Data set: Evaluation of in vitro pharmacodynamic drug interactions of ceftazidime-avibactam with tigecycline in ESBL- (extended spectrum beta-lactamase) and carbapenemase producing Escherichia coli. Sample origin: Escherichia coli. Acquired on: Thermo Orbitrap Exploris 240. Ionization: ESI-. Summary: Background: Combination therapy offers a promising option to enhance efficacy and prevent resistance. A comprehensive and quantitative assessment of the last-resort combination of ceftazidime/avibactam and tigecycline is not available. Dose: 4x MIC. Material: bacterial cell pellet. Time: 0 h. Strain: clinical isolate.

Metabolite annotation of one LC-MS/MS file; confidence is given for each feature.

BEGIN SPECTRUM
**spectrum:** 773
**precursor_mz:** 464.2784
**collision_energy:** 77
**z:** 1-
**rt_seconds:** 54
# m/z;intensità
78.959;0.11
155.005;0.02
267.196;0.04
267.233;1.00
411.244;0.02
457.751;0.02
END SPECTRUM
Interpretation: C22H43NO7P-; most likely C22H44NO7P as [M-H]-. No structure assigned. Likely class: Glycerophospholipids. Confidence 0.99.
Assigned peaks: 78.959 = O3P-; 267.196 = C16H27O3- (loss of C6H16NO4P); 267.233 = C17H31O2- (loss of C5H12NO5P)

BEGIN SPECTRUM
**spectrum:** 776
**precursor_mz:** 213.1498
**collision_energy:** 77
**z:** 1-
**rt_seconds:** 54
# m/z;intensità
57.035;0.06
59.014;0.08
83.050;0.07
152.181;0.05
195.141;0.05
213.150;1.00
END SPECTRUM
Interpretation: C12H21O3-; most likely C12H22O3 as [M-H]-. No structure assigned. Confidence 0.83.
Assigned peaks: 57.035 = C3H5O- (loss of C9H16O2); 59.014 = C2H3O2- (loss of C10H18O); 83.050 = C5H7O- (loss of C7H14O2); 213.150 = C12H21O3- precursor

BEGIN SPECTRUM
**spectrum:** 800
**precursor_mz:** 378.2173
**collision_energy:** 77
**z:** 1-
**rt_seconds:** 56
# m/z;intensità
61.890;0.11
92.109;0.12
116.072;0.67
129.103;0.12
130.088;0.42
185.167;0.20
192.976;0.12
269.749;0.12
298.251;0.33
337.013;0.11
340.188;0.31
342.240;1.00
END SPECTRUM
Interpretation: C17H33ClN3O4-; most likely C17H33N3O4 as [M+Cl]-. No structure assigned. Confidence 0.94.
Assigned peaks: 116.072 = C5H10NO2-; 129.103 = C6H13N2O-; 130.088 = C6H12NO2-; 298.251 = C16H32N3O2- (loss of CHClO2); 342.240 = C17H32N3O4- (loss of HCl)

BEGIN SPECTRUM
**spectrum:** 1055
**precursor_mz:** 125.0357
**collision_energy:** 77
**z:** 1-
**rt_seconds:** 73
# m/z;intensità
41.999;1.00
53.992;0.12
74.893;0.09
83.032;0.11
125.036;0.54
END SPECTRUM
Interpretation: Composition C5H5N2O2-; not identified further. Confidence 1.00.
Candidates for C5H6N2O2 [M-H]-, with the chance of each: 0.36 Thymine, Cc1cnc(O)nc1O; 0.64 other
Assigned peaks: 41.999 = CNO- (loss of C4H5NO); 125.036 = C5H5N2O2- precursor

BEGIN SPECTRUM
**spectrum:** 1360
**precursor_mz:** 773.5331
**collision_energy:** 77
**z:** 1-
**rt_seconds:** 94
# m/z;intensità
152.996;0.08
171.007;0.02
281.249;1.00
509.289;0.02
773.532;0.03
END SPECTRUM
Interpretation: C42H78O10P-; most likely C42H79O10P as [M-H]-. No structure assigned. Likely class: Glycerophospholipids. Confidence 0.93.
Assigned peaks: 152.996 = C3H6O5P-; 281.249 = C18H33O2-; 773.532 = C42H78O10P- precursor

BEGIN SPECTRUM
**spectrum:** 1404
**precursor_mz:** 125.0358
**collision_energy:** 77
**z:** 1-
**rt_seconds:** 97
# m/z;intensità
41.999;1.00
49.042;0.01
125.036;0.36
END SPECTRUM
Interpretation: Composition C5H5N2O2-; not identified further. Confidence 0.96.
Candidates for C5H6N2O2 [M-H]-, with the chance of each: 0.37 Thymine, Cc1cnc(O)nc1O; 0.63 other
Assigned peaks: 41.999 = CNO- (loss of C4H5NO); 125.036 = C5H5N2O2- precursor

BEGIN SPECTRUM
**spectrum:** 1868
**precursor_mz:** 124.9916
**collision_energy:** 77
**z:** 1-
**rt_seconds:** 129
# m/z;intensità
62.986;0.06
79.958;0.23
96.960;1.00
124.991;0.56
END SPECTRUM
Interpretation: C2H5O4S-; most likely C2H6O4S as [M-H]-. No structure assigned. Confidence 0.96.
Candidates for C2H6O4S [M-H]-, with the chance of each: 0.48 Isethionic acid, O=S(=O)(O)CCO; 0.20 Ethyl sulfate, CCOS(=O)(=O)O; 0.32 other
Assigned peaks: 96.960 = HO4S- (loss of C2H4); 124.991 = C2H5O4S- precursor

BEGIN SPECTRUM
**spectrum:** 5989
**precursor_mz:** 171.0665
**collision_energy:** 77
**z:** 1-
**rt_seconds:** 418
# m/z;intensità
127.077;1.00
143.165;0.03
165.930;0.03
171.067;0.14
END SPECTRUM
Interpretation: C8H11O4-; most likely C8H12O4 as [M-H]-. No structure assigned. Confidence 0.91.
Candidates for C8H12O4 [M-H]-, with the chance of each: 0.30 1,4-Cyclohexanedicarboxylic acid, O=C(O)C1CCC(C(=O)O)CC1; 0.70 other
Assigned peaks: 127.077 = C7H11O2- (loss of CO2); 171.067 = C8H11O4- precursor

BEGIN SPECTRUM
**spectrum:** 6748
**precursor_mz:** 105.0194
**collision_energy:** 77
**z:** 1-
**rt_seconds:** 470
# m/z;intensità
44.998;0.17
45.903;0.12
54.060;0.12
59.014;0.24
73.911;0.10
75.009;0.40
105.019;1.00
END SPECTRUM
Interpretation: Composition C3H5O4-; not identified further. Likely class: Organooxygen compounds. Confidence 1.00.
Assigned peaks: 44.998 = CHO2- (loss of C2H4O2); 59.014 = C2H3O2- (loss of CH2O2); 75.009 = C2H3O3- (loss of CH2O); 105.019 = C3H5O4- precursor

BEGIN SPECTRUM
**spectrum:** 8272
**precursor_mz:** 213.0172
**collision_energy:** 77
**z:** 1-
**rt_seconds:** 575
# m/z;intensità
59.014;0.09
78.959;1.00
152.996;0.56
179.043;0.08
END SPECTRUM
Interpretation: Composition C5H10O7P-; not identified further. Likely class: Glycerophospholipids. Confidence 1.00.
Assigned peaks: 59.014 = C2H3O2- (loss of C3H7O5P); 78.959 = O3P- (loss of C5H10O4); 152.996 = C3H6O5P- (loss of C2H4O2)

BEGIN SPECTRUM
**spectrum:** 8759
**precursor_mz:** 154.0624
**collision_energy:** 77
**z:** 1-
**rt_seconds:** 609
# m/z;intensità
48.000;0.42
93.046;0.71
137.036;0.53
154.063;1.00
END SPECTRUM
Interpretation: Composition C6H8N3O2-; not identified further. Likely class: Carboxylic acids and derivatives. Confidence 1.00.
Assigned peaks: 48.000 = C4-•; 93.046 = C5H5N2- (loss of CH3NO2); 137.036 = C6H5N2O2- (loss of NH3); 154.063 = C6H8N3O2- precursor

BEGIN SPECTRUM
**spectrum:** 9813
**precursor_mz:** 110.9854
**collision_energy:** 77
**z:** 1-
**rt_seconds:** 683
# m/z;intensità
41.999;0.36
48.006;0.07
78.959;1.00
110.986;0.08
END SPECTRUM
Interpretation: CH4O4P-; most likely CH5O4P as [M-H]-. No structure assigned. Confidence 0.96.
Candidates for CH5O4P [M-H]-, with the chance of each: 0.21 Methyl dihydrogen phosphate, COP(=O)(O)O; 0.08 (Hydroxymethyl)phosphonic acid, O=P(O)(O)CO; 0.71 other
Assigned peaks: 78.959 = O3P- (loss of CH4O); 110.986 = CH4O4P- precursor

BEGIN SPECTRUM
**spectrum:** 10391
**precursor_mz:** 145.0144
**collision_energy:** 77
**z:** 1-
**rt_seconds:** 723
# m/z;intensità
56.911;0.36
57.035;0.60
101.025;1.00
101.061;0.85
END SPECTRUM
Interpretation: Composition C5H5O5-; not identified further. Confidence 0.99.
Assigned peaks: 57.035 = C3H5O- (loss of C2O4); 101.025 = C4H5O3- (loss of CO2)

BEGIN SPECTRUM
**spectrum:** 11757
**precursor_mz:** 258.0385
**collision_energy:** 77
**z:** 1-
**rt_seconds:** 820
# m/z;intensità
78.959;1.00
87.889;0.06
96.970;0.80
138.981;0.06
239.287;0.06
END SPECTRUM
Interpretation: C6H13NO8P-; most likely C6H14NO8P as [M-H]-. No structure assigned. Confidence 0.99.
Candidates for C6H14NO8P [M-H]-, with the chance of each: 0.28 Glucosamine 6-phosphate, NC1C(O)OC(COP(=O)(O)O)C(O)C1O; 0.10 NC(C=O)C(O)C(O)C(O)COP(=O)(O)O; 0.05 NC1OC(COP(=O)(O)O)C(O)C(O)C1O; 0.57 other
Assigned peaks: 78.959 = O3P- (loss of C6H13NO5); 96.970 = H2O4P- (loss of C6H11NO4); 138.981 = C2H4O5P- (loss of C4H9NO3)

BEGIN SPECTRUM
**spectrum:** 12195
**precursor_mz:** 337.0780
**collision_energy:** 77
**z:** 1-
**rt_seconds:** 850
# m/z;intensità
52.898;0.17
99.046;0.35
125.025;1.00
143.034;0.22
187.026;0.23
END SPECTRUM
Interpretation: C12H17O11-; most likely C12H18O11 as [M-H]-. No structure assigned. Confidence 0.99.
Candidates for C12H18O11 [M-H]-, with the chance of each: 0.15 O=C(O)CC(CC(=O)O)(CC(=O)O)OC1OCC(O)C(O)C1O (in silico); 0.85 other
Assigned peaks: 99.046 = C5H7O2-; 125.025 = C6H5O3-; 143.034 = C6H7O4- (loss of C6H10O7); 187.026 = C7H7O6- (loss of C5H10O5)

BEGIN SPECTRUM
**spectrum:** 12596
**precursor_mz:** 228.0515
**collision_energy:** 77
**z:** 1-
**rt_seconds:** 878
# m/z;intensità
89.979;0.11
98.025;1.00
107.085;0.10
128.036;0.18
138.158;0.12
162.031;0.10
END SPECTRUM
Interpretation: Composition C9H10NO6-; not identified further. Confidence 0.94.
Assigned peaks: 98.025 = C4H4NO2- (loss of C5H6O4); 128.036 = C5H6NO3- (loss of C4H4O3)

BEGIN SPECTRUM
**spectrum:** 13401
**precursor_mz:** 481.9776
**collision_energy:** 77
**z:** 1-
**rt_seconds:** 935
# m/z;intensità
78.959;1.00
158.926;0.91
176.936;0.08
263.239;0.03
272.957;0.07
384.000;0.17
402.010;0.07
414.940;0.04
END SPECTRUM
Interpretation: Putatively Cytidine triphosphate (C9H16N3O14P3, [M-H]-): Nc1ccn(C2OC(COP(=O)(O)OP(=O)(O)OP(=O)(O)O)C(O)C2O)c(=O)n1. Class: Nucleosides, nucleotides, and analogues > Pyrimidine nucleotides.
Assigned peaks: 78.959 = O3P- metaphosphate; 272.957 = C5H7O9P2-

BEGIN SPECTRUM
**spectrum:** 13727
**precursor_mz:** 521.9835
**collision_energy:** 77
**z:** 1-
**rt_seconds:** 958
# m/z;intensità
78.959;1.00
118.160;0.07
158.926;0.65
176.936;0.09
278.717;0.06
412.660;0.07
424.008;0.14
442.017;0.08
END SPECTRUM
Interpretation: C10H15N5O14P3-; most likely C10H16N5O14P3 as [M-H]-. No structure assigned. Confidence 0.97.
Candidates for C10H16N5O14P3 [M-H]-, with the chance of each: 0.11 Nc1nc2c(c(=O)[nH]1)NC1N2C2OC(COP(=O)(O)OP(=O)(O)OP(=O)(O)O)C1(O)C2O; 0.11 Guanosine triphosphate, Nc1nc2c(ncn2C2OC(COP(=O)(O)OP(=O)(O)OP(=O)(O)O)C(O)C2O)c(=O)[nH]1; 0.10 Nc1nc2c([nH]c(=O)n2C2CC(O)C(COP(=O)(O)OP(=O)(O)OP(=O)(O)O)O2)c(=O)[nH]1; 0.03 Nc1nc2c(ncn2C2CC(O)C(C(O)OP(=O)(O)OP(=O)(O)OP(=O)(O)O)O2)c(=O)[nH]1; 0.03 Cc1cn(C2CC(O)C(COP(=O)(O)OP(=O)(O)OP(=O)(O)O)(N=[N+]=[N-])O2)c(=O)[nH]c1=O; 0.62 other
Assigned peaks: 78.959 = O3P-; 442.017 = C10H14N5O11P2- (loss of HPO3)
